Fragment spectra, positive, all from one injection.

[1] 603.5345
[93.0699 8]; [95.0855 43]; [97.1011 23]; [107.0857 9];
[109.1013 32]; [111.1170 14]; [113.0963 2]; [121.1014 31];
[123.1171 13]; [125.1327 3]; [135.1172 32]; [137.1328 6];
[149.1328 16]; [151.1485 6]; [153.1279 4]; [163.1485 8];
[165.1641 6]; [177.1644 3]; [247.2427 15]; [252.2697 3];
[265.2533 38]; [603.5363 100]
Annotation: C39H71O4+; most likely C39H72O5 as [M+H-H2O]+. No structure assigned. Likely class: Glycerolipids. RT = 25.7 min.
Assigned peaks: 603.5363: precursor; 265.2533: C18H33O+; 247.2427: C18H31+; 177.1644: C13H21+; 165.1641: C12H21+; 163.1485: C12H19+; 153.1279: C10H17O+; 151.1485: C11H19+; 149.1328: C11H17+; 137.1328: C10H17+; 135.1172: C10H15+; 125.1327: C9H17+; 123.1171: C9H15+; 121.1014: C9H13+; 113.0963: C7H13O+; 111.1170: C8H15+; 109.1013: C8H13+; 107.0857: C8H11+; 97.1011: C7H13+; 95.0855: C7H11+; 93.0699: C7H9+

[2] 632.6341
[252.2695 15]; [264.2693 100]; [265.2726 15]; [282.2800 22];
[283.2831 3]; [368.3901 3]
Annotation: Head-group and chain ions give ceramide: Cer 18:1;O2/24:0, C42H83NO3, [M+H-H2O]+. RT = 25.6 min.
Assigned peaks: 282.2800: C18H36NO+; 264.2693: C18H34N+; 252.2695: C17H34N+

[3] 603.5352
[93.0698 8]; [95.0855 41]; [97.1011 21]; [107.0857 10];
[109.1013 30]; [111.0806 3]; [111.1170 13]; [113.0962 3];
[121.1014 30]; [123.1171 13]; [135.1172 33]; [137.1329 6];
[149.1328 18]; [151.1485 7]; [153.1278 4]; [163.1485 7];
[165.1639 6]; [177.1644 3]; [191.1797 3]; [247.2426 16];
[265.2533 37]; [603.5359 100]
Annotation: C39H71O4+; most likely C39H72O5 as [M+H-H2O]+. No structure assigned. Likely class: Glycerolipids. RT = 26.3 min.
Assigned peaks: 603.5359: precursor; 265.2533: C18H33O+; 247.2426: C18H31+; 191.1797: C14H23+; 177.1644: C13H21+; 165.1639: C12H21+; 163.1485: C12H19+; 153.1278: C10H17O+; 151.1485: C11H19+; 149.1328: C11H17+; 137.1329: C10H17+; 135.1172: C10H15+; 123.1171: C9H15+; 121.1014: C9H13+; 113.0962: C7H13O+; 111.1170: C8H15+; 111.0806: C7H11O+; 109.1013: C8H13+; 107.0857: C8H11+; 97.1011: C7H13+; 95.0855: C7H11+; 93.0698: C7H9+

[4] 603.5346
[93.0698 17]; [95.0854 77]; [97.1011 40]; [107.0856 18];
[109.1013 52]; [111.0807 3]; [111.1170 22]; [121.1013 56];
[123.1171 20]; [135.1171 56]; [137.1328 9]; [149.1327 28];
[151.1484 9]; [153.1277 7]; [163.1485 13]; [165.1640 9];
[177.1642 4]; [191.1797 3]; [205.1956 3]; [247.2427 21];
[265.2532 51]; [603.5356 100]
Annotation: C39H71O4+; most likely C39H72O5 as [M+H-H2O]+. No structure assigned. Likely class: Glycerolipids. RT = 26.2 min.
Assigned peaks: 603.5356: precursor; 265.2532: C18H33O+; 247.2427: C18H31+; 205.1956: C15H25+; 191.1797: C14H23+; 177.1642: C13H21+; 165.1640: C12H21+; 163.1485: C12H19+; 153.1277: C10H17O+; 151.1484: C11H19+; 149.1327: C11H17+; 137.1328: C10H17+; 135.1171: C10H15+; 123.1171: C9H15+; 121.1013: C9H13+; 111.1170: C8H15+; 111.0807: C7H11O+; 109.1013: C8H13+; 107.0856: C8H11+; 97.1011: C7H13+; 95.0854: C7H11+; 93.0698: C7H9+

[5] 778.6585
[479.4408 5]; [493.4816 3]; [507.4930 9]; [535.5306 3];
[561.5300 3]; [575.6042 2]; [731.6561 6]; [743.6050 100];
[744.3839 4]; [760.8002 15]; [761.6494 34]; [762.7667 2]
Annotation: No annotation. RT = 26.5 min

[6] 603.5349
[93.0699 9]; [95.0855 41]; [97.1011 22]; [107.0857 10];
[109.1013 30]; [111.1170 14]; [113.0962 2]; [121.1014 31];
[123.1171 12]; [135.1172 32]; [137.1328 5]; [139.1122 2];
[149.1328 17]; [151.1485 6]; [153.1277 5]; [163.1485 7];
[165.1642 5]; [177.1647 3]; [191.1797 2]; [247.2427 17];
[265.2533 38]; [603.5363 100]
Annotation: C39H71O4+; most likely C39H72O5 as [M+H-H2O]+. No structure assigned. Likely class: Glycerolipids. RT = 25.9 min.
Assigned peaks: 603.5363: precursor; 265.2533: C18H33O+; 247.2427: C18H31+; 191.1797: C14H23+; 177.1647: C13H21+; 165.1642: C12H21+; 163.1485: C12H19+; 153.1277: C10H17O+; 151.1485: C11H19+; 149.1328: C11H17+; 139.1122: C9H15O+; 137.1328: C10H17+; 135.1172: C10H15+; 123.1171: C9H15+; 121.1014: C9H13+; 113.0962: C7H13O+; 111.1170: C8H15+; 109.1013: C8H13+; 107.0857: C8H11+; 97.1011: C7H13+; 95.0855: C7H11+; 93.0699: C7H9+

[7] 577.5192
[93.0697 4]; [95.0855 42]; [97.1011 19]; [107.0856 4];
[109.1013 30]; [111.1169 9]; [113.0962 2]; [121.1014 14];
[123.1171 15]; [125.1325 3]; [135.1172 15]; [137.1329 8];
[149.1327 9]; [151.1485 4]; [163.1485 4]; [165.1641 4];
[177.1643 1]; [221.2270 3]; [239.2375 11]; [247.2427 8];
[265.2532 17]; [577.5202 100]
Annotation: Composition C37H69O4+; not identified further. Likely class: Glycerolipids. RT = 25.9 min.
Assigned peaks: 577.5202: precursor; 265.2532: C18H33O+; 247.2427: C18H31+; 239.2375: C16H31O+; 221.2270: C16H29+; 165.1641: C12H21+; 163.1485: C12H19+; 151.1485: C11H19+; 149.1327: C11H17+; 137.1329: C10H17+; 135.1172: C10H15+; 125.1325: C9H17+; 123.1171: C9H15+; 121.1014: C9H13+; 113.0962: C7H13O+; 111.1169: C8H15+; 109.1013: C8H13+; 107.0856: C8H11+; 97.1011: C7H13+; 95.0855: C7H11+; 93.0697: C7H9+

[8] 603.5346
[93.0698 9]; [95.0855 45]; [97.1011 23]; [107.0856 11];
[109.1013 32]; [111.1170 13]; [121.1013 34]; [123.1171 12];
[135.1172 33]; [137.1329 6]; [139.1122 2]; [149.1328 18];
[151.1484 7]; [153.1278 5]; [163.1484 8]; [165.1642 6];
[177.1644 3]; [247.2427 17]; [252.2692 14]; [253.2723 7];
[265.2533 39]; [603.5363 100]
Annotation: C39H71O4+; most likely C39H72O5 as [M+H-H2O]+. No structure assigned. Likely class: Glycerolipids. RT = 25.6 min.
Assigned peaks: 603.5363: precursor; 265.2533: C18H33O+; 247.2427: C18H31+; 177.1644: C13H21+; 165.1642: C12H21+; 163.1484: C12H19+; 153.1278: C10H17O+; 151.1484: C11H19+; 149.1328: C11H17+; 139.1122: C9H15O+; 137.1329: C10H17+; 135.1172: C10H15+; 123.1171: C9H15+; 121.1013: C9H13+; 111.1170: C8H15+; 109.1013: C8H13+; 107.0856: C8H11+; 97.1011: C7H13+; 95.0855: C7H11+; 93.0698: C7H9+

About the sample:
Organism: Homo sapiens
MS platform: LTQ Orbitrap Velos
Run details: genotype: empty vector control; strain: HEK293T cell line; method: positive ion mode lipidomics, LC-MS/MS; material: cultured cells (lipid extract)
Data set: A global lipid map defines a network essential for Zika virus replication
